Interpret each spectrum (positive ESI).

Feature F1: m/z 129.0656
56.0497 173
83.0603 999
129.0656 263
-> The ion is C5H9N2O2+. Confidence 1.00. tR 13.7 min.
Annotated peaks: 56.0497 C3H6N+ (loss of C2H3NO2); 83.0603 C4H7N2+ (loss of CH2O2); 129.0656 C5H9N2O2+ (precursor)
Structure candidates, most likely first: 30% Glutamine, NC(=O)CCC(N)C(=O)O as [M+H-H2O]+; 17% 2-Amino-4-cyanobutanoic acid, N#CCCC(N)C(=O)O as [M+H]+; 6% 5-amino-3,4-dihydro-2H-pyrrole-2-carboxylic acid, NC1=NC(C(=O)O)CC1 as [M+H]+; 47% other

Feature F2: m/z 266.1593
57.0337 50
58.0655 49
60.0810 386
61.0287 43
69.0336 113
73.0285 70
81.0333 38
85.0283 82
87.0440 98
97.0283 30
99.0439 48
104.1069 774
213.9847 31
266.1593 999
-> The ion is C11H24NO6+. Class: Organooxygen compounds. Confidence 1.00. tR 15.8 min.
Annotated peaks: 57.0337 C3H5O+; 58.0655 C3H8N+; 60.0810 C3H10N+; 61.0287 C2H5O2+; 69.0336 C4H5O+; 73.0285 C3H5O2+; 81.0333 C5H5O+; 85.0283 C4H5O2+; 87.0440 C4H7O2+; 99.0439 C5H7O2+; 104.1069 C5H14NO+; 266.1593 C11H24NO6+ (precursor)

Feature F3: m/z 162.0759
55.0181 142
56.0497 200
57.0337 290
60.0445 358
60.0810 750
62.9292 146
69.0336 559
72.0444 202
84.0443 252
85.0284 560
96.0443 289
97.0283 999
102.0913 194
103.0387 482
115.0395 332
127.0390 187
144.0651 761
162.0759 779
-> The ion is C6H12NO4+. Confidence 1.00. tR 12.8 min.
Annotated peaks: 55.0181 C3H3O+; 56.0497 C3H6N+; 57.0337 C3H5O+; 60.0445 C2H6NO+; 60.0810 C3H10N+; 69.0336 C4H5O+ (loss of C2H7NO3); 72.0444 C3H6NO+ (loss of C3H6O3); 84.0443 C4H6NO+ (loss of C2H6O3); 85.0284 C4H5O2+ (loss of C2H7NO2); 96.0443 C5H6NO+ (loss of CH6O3); 97.0283 C5H5O2+ (loss of CH7NO2); 103.0387 C4H7O3+ (loss of C2H5NO); 115.0395 C5H7O3+ (loss of CH5NO); 127.0390 C6H7O3+ (loss of H2O + NH3); 144.0651 C6H10NO3+ (loss of H2O); 162.0759 C6H12NO4+ (precursor)

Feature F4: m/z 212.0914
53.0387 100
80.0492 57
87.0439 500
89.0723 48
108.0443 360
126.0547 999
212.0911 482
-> The ion is C10H14NO4+. Confidence 0.99. tR 15.8 min.
Annotated peaks: 53.0387 C4H5+; 80.0492 C5H6N+; 87.0439 C4H7O2+; 108.0443 C6H6NO+; 126.0547 C6H8NO2+ (loss of C4H6O2); 212.0911 C10H14NO4+ (precursor)

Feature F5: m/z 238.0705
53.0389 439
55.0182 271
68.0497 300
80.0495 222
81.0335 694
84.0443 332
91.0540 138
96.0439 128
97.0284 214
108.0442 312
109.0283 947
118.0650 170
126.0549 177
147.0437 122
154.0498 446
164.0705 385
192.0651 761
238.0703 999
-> The ion is C11H12NO5+. Confidence 1.00. tR 14.5 min.
Annotated peaks: 53.0389 C4H5+; 55.0182 C3H3O+; 68.0497 C4H6N+; 80.0495 C5H6N+; 81.0335 C5H5O+; 84.0443 C4H6NO+; 91.0540 C7H7+; 96.0439 C5H6NO+; 97.0284 C5H5O2+; 108.0442 C6H6NO+; 109.0283 C6H5O2+; 118.0650 C8H8N+; 126.0549 C6H8NO2+; 147.0437 C9H7O2+ (loss of C2H5NO3); 154.0498 C7H8NO3+ (loss of C4H4O2); 164.0705 C9H10NO2+ (loss of C2H2O3); 192.0651 C10H10NO3+ (loss of CH2O2); 238.0703 C11H12NO5+ (precursor)

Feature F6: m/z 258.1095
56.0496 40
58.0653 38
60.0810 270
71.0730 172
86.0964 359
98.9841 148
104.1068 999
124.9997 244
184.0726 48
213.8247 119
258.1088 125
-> Glycero-3-phosphocholine, C8H20NO6P, [M+H]+, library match (level 2). SMILES C[N+](C)(C)CCOP(=O)([O-])OCC(O)CO. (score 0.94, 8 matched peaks). tR 15.5 min.
Annotated peaks: 56.0496 C3H6N+; 58.0653 C3H8N+; 60.0810 C3H10N+; 86.0964 C5H12N+; 98.9841 H4O4P+; 104.1068 C5H14NO+; 124.9997 C2H6O4P+; 184.0726 C5H15NO4P+ (loss of C3H6O2); 258.1088 C8H21NO6P+ (precursor)

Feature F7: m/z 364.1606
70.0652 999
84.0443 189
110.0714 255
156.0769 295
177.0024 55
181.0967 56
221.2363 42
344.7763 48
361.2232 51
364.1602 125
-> C16H22N5O5+; most likely C16H21N5O5 as [M+H]+. No structure assigned. Confidence 0.91. tR 13.5 min.
Annotated peaks: 70.0652 C4H8N+; 84.0443 C4H6NO+; 110.0714 C5H8N3+; 156.0769 C6H10N3O2+; 181.0967 C9H13N2O2+; 364.1602 C16H22N5O5+ (precursor)
Structure candidates, most likely first: 17% O=C1CCC(C(=O)N2CCCC2C(=O)NC(Cc2cnc[nH]2)C(=O)O)N1 as [M+H]+ (in silico); 8% NC(CCC(=O)O)C(=O)N1CCCC1C(=O)NC(Cc1cnc[nH]1)C(=O)O as [M+H-H2O]+; 3% O=C1CCC(C(=O)NC(CC2C=NC=N2)C(=O)N2CCCC2C(=O)O)N1 as [M+H]+; 72% other

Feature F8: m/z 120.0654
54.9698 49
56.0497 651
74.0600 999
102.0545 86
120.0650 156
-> C4H10NO3+; most likely C4H9NO3 as [M+H]+. No structure assigned. Confidence 1.00. tR 13.9 min.
Annotated peaks: 56.0497 C3H6N+ (loss of CH2O2 + H2O); 74.0600 C3H8NO+ (loss of CH2O2); 102.0545 C4H8NO2+ (loss of H2O); 120.0650 C4H10NO3+ (precursor)
Structure candidates for C4H9NO3 [M+H]+, most likely first: 16% threonine, CC(O)C(N)C(=O)O; 84% other

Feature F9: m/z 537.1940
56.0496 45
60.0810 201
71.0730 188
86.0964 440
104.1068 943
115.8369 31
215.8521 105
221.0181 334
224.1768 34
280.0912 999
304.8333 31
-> The ion is C16H40N2NaO12P2+. Confidence 0.97. tR 15.5 min.
Annotated peaks: 56.0496 C3H6N+; 60.0810 C3H10N+; 86.0964 C5H12N+; 104.1068 C5H14NO+; 280.0912 C8H20NNaO6P+

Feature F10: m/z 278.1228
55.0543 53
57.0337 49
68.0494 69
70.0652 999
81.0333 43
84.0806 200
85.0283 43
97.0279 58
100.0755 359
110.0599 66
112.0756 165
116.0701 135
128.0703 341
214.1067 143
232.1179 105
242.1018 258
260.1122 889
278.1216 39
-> C11H20NO7+; most likely C11H19NO7 as [M+H]+. No structure assigned. Class: Carboxylic acids and derivatives. Confidence 0.99. tR 13.8 min.
Annotated peaks: 55.0543 C4H7+; 57.0337 C3H5O+; 68.0494 C4H6N+; 70.0652 C4H8N+; 81.0333 C5H5O+; 84.0806 C5H10N+; 85.0283 C4H5O2+; 97.0279 C5H5O2+; 100.0755 C5H10NO+; 110.0599 C6H8NO+; 112.0756 C6H10NO+; 116.0701 C5H10NO2+; 128.0703 C6H10NO2+; 214.1067 C10H16NO4+ (loss of CH2O2 + H2O); 232.1179 C10H18NO5+ (loss of CH2O2); 242.1018 C11H16NO5+ (loss of 2 H2O); 260.1122 C11H18NO6+ (loss of H2O); 278.1216 C11H20NO7+ (precursor)
Structure candidates for C11H19NO7 [M+H]+, most likely first: 16% O=C(CN1CCCC1C(=O)O)C(O)C(O)C(O)CO; 15% N-(1-Deoxy-1-fructosyl)proline, O=C(O)C1CCCN1CC1(O)OC(CO)C(O)C1O; 9% O=C(O)C1CCCN1CC1(O)OCC(O)C(O)C1O; 60% other

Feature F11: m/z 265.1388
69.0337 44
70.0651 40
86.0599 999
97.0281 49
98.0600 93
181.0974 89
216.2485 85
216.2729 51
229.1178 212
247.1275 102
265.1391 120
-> C10H21N2O6+; most likely C10H20N2O6 as [M+H]+. No structure assigned. Class: Carboxylic acids and derivatives. Confidence 0.96. tR 12.5 min.
Annotated peaks: 69.0337 C4H5O+; 86.0599 C4H8NO+; 97.0281 C5H5O2+; 98.0600 C5H8NO+; 181.0974 C9H13N2O2+ (loss of CH8O4); 229.1178 C10H17N2O4+ (loss of 2 H2O); 265.1391 C10H21N2O6+ (precursor)
Structure candidates for C10H20N2O6 [M+H]+, most likely first: 17% NC(=O)CCCNCC(=O)C(O)C(O)C(O)CO (in silico); 3% NC(=O)CCCNCC1(O)OC(CO)C(O)C1O (in silico); 80% other

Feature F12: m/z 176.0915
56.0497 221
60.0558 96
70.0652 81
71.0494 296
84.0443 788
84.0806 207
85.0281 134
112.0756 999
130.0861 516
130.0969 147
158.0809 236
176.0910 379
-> C7H13NO4, [M+H]+: CCNC(CCC(=O)O)C(=O)O or an isomer (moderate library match). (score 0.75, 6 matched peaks). tR 14.1 min.
Annotated peaks: 84.0443 C4H6NO+ (loss of C3H8O3); 84.0806 C5H10N+ (loss of C2H4O4); 85.0281 C4H5O2+ (loss of C3H9NO2); 112.0756 C6H10NO+ (loss of CH2O2 + H2O); 130.0861 C6H12NO2+ (loss of CH2O2); 158.0809 C7H12NO3+ (loss of H2O); 176.0910 C7H14NO4+ (precursor)

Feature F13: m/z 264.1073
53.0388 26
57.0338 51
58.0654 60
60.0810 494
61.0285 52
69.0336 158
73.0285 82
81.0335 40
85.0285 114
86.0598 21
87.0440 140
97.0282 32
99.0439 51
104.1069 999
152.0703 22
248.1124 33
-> Ion C10H18NO7+; neutral C10H17NO7, RDBE 3; structure open. tR 15.8 min.
Annotated peaks: 57.0338 C3H5O+; 58.0654 C3H8N+; 60.0810 C3H10N+; 61.0285 C2H5O2+; 69.0336 C4H5O+; 73.0285 C3H5O2+; 81.0335 C5H5O+; 85.0285 C4H5O2+; 87.0440 C4H7O2+; 99.0439 C5H7O2+; 104.1069 C5H14NO+

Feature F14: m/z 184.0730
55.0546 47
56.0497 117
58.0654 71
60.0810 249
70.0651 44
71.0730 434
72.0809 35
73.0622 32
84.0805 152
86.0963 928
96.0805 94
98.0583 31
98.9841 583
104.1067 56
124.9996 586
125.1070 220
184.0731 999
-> The ion is C5H15NO4P+. Confidence 1.00. tR 15.5 min.
Annotated peaks: 55.0546 C4H7+; 56.0497 C3H6N+; 58.0654 C3H8N+; 60.0810 C3H10N+; 70.0651 C4H8N+; 84.0805 C5H10N+ (loss of H5O4P); 86.0963 C5H12N+ (loss of H3PO4); 98.9841 H4O4P+ (loss of C5H11N); 104.1067 C5H14NO+ (loss of HPO3); 124.9996 C2H6O4P+ (loss of C3H9N); 184.0731 C5H15NO4P+ (precursor)

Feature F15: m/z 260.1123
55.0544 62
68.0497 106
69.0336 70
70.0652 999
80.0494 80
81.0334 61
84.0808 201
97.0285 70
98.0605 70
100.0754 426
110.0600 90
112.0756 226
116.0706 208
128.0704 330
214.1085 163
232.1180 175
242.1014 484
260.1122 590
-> The ion is C11H18NO6+. Confidence 1.00. tR 15.3 min.
Annotated peaks: 55.0544 C4H7+; 68.0497 C4H6N+; 69.0336 C4H5O+; 70.0652 C4H8N+; 80.0494 C5H6N+; 81.0334 C5H5O+; 84.0808 C5H10N+; 97.0285 C5H5O2+; 98.0605 C5H8NO+; 100.0754 C5H10NO+; 110.0600 C6H8NO+; 112.0756 C6H10NO+; 116.0706 C5H10NO2+; 128.0704 C6H10NO2+; 232.1180 C10H18NO5+ (loss of CO); 242.1014 C11H16NO5+ (loss of H2O); 260.1122 C11H18NO6+ (precursor)

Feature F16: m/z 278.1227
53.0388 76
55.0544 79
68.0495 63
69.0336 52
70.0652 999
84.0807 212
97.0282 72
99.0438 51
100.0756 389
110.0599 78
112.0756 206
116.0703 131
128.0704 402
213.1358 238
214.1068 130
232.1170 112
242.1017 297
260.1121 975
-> C11H20NO7+; most likely C11H19NO7 as [M+H]+. No structure assigned. Confidence 0.99. tR 14.5 min.
Annotated peaks: 53.0388 C4H5+; 55.0544 C4H7+; 68.0495 C4H6N+; 69.0336 C4H5O+; 70.0652 C4H8N+; 84.0807 C5H10N+; 97.0282 C5H5O2+; 99.0438 C5H7O2+; 100.0756 C5H10NO+; 110.0599 C6H8NO+; 112.0756 C6H10NO+; 116.0703 C5H10NO2+; 128.0704 C6H10NO2+; 214.1068 C10H16NO4+ (loss of CH2O2 + H2O); 232.1170 C10H18NO5+ (loss of CH2O2); 242.1017 C11H16NO5+ (loss of 2 H2O); 260.1121 C11H18NO6+ (loss of H2O)
Structure candidates for C11H19NO7 [M+H]+, most likely first: 16% O=C(CN1CCCC1C(=O)O)C(O)C(O)C(O)CO; 15% N-(1-Deoxy-1-fructosyl)proline, O=C(O)C1CCCN1CC1(O)OC(CO)C(O)C1O; 9% O=C(O)C1CCCN1CC1(O)OCC(O)C(O)C1O; 60% other

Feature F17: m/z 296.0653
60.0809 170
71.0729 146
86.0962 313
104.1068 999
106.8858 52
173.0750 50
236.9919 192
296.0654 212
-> C8H20NO6P, seen as [M+K]+; assigned to Glycero-3-phosphocholine, C[N+](C)(C)CCOP(=O)([O-])OCC(O)CO. Confidence 0.93. tR 15.5 min.
Annotated peaks: 60.0809 C3H10N+ protonated trimethylamine; 86.0962 C5H12N+; 104.1068 C5H14NO+ choline; 236.9919 C5H11KO6P+ (loss of C3H9N); 296.0654 C8H20KNO6P+ (precursor)
Structure candidates for C8H20NO6P [M+K]+, most likely first: 93% Glycero-3-phosphocholine, C[N+](C)(C)CCOP(=O)([O-])OCC(O)CO; 7% other

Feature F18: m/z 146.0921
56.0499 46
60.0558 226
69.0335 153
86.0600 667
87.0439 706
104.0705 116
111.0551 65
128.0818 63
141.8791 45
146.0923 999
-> [M+H]+, C5H11N3O2, C(=O)(O)CCCNC(=N)N, 4-guanidinobutanoic acid [level 2]. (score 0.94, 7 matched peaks). tR 13.8 min.
Annotated peaks: 69.0335 C4H5O+ (loss of CH7N3O); 86.0600 C4H8NO+ (loss of CH4N2O); 87.0439 C4H7O2+ (loss of CH5N3); 104.0705 C4H10NO2+ (loss of CH2N2); 111.0551 C5H7N2O+ (loss of H2O + NH3); 128.0818 C5H10N3O+ (loss of H2O); 146.0923 C5H12N3O2+ (precursor)

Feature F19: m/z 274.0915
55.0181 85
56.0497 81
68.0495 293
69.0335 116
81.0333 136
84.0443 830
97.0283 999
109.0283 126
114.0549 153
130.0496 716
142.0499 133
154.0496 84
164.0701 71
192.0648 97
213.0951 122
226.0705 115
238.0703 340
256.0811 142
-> The ion is C11H16NO7+. Class: Carboxylic acids and derivatives. Confidence 0.99. tR 14.4 min.
Annotated peaks: 55.0181 C3H3O+; 56.0497 C3H6N+; 68.0495 C4H6N+; 69.0335 C4H5O+; 81.0333 C5H5O+; 84.0443 C4H6NO+; 97.0283 C5H5O2+; 109.0283 C6H5O2+; 114.0549 C5H8NO2+; 130.0496 C5H8NO3+; 142.0499 C6H8NO3+; 154.0496 C7H8NO3+; 164.0701 C9H10NO2+; 192.0648 C10H10NO3+ (loss of CH6O4); 226.0705 C10H12NO5+ (loss of CH4O2); 238.0703 C11H12NO5+ (loss of 2 H2O); 256.0811 C11H14NO6+ (loss of H2O)
Structure candidates for C11H17NO8 [M+H-H2O]+, most likely first: 12% N-Fructosyl pyroglutamate, O=C(O)C1CCC(=O)N1CC1(O)OC(CO)C(O)C1O; 7% O=C(O)C1CCC(=O)N1CC1(O)OCC(O)C(O)C1O; 4% O=C(CN1C(=O)CCC1C(=O)O)C(O)C(O)C(O)CO; 77% other

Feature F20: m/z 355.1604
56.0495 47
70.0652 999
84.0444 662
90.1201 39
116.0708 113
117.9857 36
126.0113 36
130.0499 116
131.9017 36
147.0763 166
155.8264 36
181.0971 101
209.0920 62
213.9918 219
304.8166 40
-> C15H23N4O6+; most likely C15H22N4O6 as [M+H]+. No structure assigned. Confidence 0.90. tR 13.4 min.
Annotated peaks: 56.0495 C3H6N+; 70.0652 C4H8N+; 84.0444 C4H6NO+; 116.0708 C5H10NO2+; 130.0499 C5H8NO3+; 147.0763 C5H11N2O3+; 181.0971 C9H13N2O2+; 209.0920 C10H13N2O3+
Structure candidates, most likely first: 19% Glu-Pro-Gln, NC(=O)CCC(NC(=O)C1CCCN1C(=O)C(N)CCC(=O)O)C(=O)O as [M+H-H2O]+; 15% NC(=O)CCC(NC(=O)C1CCCN1C(=O)C1CCC(=O)N1)C(=O)O as [M+H]+ (in silico); 66% other

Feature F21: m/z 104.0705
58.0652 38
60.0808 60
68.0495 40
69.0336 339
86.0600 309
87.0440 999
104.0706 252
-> C4H9NO2, seen as [M+H]+. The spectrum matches gamma-Aminobutyric acid, C(N)CCC(=O)O (MSI level 2). Ambiguous: 3-aminoisobutanoic acid (CC(CN)C(=O)O) fits too. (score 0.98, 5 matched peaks). tR 14.8 min.
Annotated peaks: 60.0808 C3H10N+ (loss of CO2); 68.0495 C4H6N+ (loss of 2 H2O); 69.0336 C4H5O+ (loss of H2O + NH3); 86.0600 C4H8NO+ (loss of H2O); 87.0440 C4H7O2+ (loss of NH3); 104.0706 C4H10NO2+ (precursor)

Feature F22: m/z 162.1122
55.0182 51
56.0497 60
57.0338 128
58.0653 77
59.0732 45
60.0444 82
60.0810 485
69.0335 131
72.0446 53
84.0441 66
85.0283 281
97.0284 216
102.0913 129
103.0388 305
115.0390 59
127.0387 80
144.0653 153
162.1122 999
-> Formula C7H15NO3, ion [M+H]+. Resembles Carnitine (C[N+](C)(C)CC(O)CC(=O)[O-]) but not peak for peak; possibly an isomer. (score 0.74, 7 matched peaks). tR 12.8 min.
Annotated peaks: 57.0338 C3H5O+; 58.0653 C3H8N+; 60.0810 C3H10N+; 85.0283 C4H5O2+ (loss of C3H11NO); 102.0913 C5H12NO+ (loss of C2H4O2); 103.0388 C4H7O3+ (loss of C3H9N); 162.1122 C7H16NO3+ (precursor)

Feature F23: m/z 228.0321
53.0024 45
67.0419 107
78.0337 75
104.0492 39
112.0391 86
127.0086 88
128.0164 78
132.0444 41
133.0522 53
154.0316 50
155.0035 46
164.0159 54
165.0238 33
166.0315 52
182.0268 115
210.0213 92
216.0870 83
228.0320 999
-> C9H10NO4S+; most likely C9H9NO4S as [M+H]+. No structure assigned. Confidence 0.70. tR 13.0 min.
Annotated peaks: 53.0024 C3HO+; 78.0337 C5H4N+; 104.0492 C7H6N+; 112.0391 C5H6NO2+; 127.0086 C5H5NOS+•; 128.0164 C5H6NOS+; 132.0444 C8H6NO+ (loss of CH4O3S); 133.0522 C8H7NO+•; 154.0316 C7H8NOS+ (loss of C2H2O3); 155.0035 C6H5NO2S+•; 164.0159 C8H6NOS+ (loss of CH2O2 + H2O); 165.0238 C8H7NOS+•; 166.0315 C8H8NOS+ (loss of CH2O3); 182.0268 C8H8NO2S+ (loss of CH2O2); 210.0213 C9H8NO3S+ (loss of H2O); 228.0320 C9H10NO4S+ (precursor)

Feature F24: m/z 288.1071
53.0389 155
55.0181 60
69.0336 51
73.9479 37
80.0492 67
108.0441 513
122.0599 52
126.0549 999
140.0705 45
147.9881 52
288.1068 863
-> The ion is C12H18NO7+. Confidence 1.00. tR 15.4 min.
Annotated peaks: 53.0389 C4H5+; 55.0181 C3H3O+; 69.0336 C4H5O+; 80.0492 C5H6N+; 108.0441 C6H6NO+; 122.0599 C7H8NO+; 126.0549 C6H8NO2+; 140.0705 C7H10NO2+; 147.9881 C3H2NO6+; 288.1068 C12H18NO7+ (precursor)

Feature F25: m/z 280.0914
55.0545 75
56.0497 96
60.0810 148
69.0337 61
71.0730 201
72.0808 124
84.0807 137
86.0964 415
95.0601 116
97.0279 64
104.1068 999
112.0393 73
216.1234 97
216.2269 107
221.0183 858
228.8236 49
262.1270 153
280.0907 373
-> C8H20NO6P, seen as [M+Na]+; assigned to Glycero-3-phosphocholine, C[N+](C)(C)CCOP(=O)([O-])OCC(O)CO. Confidence 0.94. tR 15.5 min.
Annotated peaks: 55.0545 C4H7+; 56.0497 C3H6N+; 60.0810 C3H10N+ protonated trimethylamine; 69.0337 C4H5O+; 72.0808 C4H10N+; 84.0807 C5H10N+; 86.0964 C5H12N+; 97.0279 C5H5O2+; 104.1068 C5H14NO+ choline; 112.0393 C5H6NO2+; 221.0183 C5H11NaO6P+ (loss of C3H9N); 280.0907 C8H20NNaO6P+ (precursor)
Structure candidates for C8H20NO6P [M+Na]+, most likely first: 94% Glycero-3-phosphocholine, C[N+](C)(C)CCOP(=O)([O-])OCC(O)CO; 6% other

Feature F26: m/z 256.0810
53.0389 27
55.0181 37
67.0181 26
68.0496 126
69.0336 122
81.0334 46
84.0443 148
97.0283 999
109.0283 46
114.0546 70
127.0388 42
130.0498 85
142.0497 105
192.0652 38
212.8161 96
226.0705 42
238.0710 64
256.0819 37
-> The ion is C11H14NO6+. Confidence 0.99. tR 14.5 min.
Annotated peaks: 68.0496 C4H6N+; 69.0336 C4H5O+; 81.0334 C5H5O+; 84.0443 C4H6NO+; 97.0283 C5H5O2+; 109.0283 C6H5O2+; 114.0546 C5H8NO2+; 127.0388 C6H7O3+; 130.0498 C5H8NO3+; 142.0497 C6H8NO3+; 226.0705 C10H12NO5+ (loss of CH2O); 238.0710 C11H12NO5+ (loss of H2O); 256.0819 C11H14NO6+ (precursor)

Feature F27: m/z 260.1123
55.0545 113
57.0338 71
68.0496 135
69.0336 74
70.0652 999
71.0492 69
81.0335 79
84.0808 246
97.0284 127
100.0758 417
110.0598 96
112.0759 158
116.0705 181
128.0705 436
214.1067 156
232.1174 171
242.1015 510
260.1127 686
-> The ion is C11H18NO6+. Confidence 1.00. tR 13.8 min.
Annotated peaks: 55.0545 C4H7+; 57.0338 C3H5O+; 68.0496 C4H6N+; 69.0336 C4H5O+; 70.0652 C4H8N+; 71.0492 C4H7O+; 81.0335 C5H5O+; 84.0808 C5H10N+; 97.0284 C5H5O2+; 100.0758 C5H10NO+; 110.0598 C6H8NO+; 112.0759 C6H10NO+; 116.0705 C5H10NO2+; 128.0705 C6H10NO2+; 214.1067 C10H16NO4+ (loss of CH2O2); 232.1174 C10H18NO5+ (loss of CO); 242.1015 C11H16NO5+ (loss of H2O); 260.1127 C11H18NO6+ (precursor)

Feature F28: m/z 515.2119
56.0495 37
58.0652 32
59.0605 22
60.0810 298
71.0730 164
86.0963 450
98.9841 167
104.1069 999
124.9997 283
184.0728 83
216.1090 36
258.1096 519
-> The ion is C16H41N2O12P2+. Confidence 0.96. tR 15.5 min.
Annotated peaks: 60.0810 C3H10N+; 86.0963 C5H12N+; 98.9841 H4O4P+; 104.1069 C5H14NO+; 124.9997 C2H6O4P+; 184.0728 C5H15NO4P+; 258.1096 C8H21NO6P+

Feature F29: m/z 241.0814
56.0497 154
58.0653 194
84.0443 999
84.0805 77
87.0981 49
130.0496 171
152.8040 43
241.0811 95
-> The ion is C10H13N2O5+. Confidence 0.99. tR 12.6 min.
Annotated peaks: 56.0497 C3H6N+; 58.0653 C3H8N+; 84.0443 C4H6NO+; 84.0805 C5H10N+; 130.0496 C5H8NO3+; 241.0811 C10H13N2O5+ (precursor)
Structure candidates for C10H14N2O6 [M+H-H2O]+, most likely first: 21% PyroGlu-Glu, O=C(O)CCC(NC(=O)C1CCC(=O)N1)C(=O)O; 4% O=C(O)CCC1N=C(O)C(CCC(=O)O)N=C1O; 3% NC(CCC(=O)O)C(=O)N1C(=O)CCC1C(=O)O (in silico); 72% other

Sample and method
Mass spectrometer: Q Exactive
This injection: run type: pooled QC; method: positive mode, MS2
Title: "BeerOmics" Cold Spring Harbor metabolomics course
MassIVE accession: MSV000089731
